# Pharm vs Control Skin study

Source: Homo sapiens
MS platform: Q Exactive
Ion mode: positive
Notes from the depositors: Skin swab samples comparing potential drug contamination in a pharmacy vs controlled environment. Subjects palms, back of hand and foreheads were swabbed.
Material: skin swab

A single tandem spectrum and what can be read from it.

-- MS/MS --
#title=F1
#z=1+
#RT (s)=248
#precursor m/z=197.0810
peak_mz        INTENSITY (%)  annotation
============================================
165.055        100            C9H9O3+ (CH4O lost)
197.081        14             C10H13O4+ (precursor)
137.060        13             C8H9O2+ (C2H4O2 lost)
109.065        9              C7H9O+ (C3H4O3 lost)
95.086         9              C7H11+
151.040        9              C8H7O3+ (C2H6O lost)
123.080        7              C8H11O+ (C2H2O3 lost)
179.107        6
81.070         6              C6H9+
153.139        6
133.102        6
109.101        5              C8H13+ (C2O4 lost)
137.096        5
91.055         5              C7H7+
139.076        4              C8H11O2+ (C2H2O2 lost)
151.075        4
151.112        4
153.091        4
107.086        4
119.085        4
93.070         3
125.060        3
69.070         3
105.070        3
73.029         3
57.070         2
179.070        2
133.028        2
Assignment: C10H13O4+; most likely C10H12O4 as [M+H]+. No structure assigned. Estimated probability 0.84.
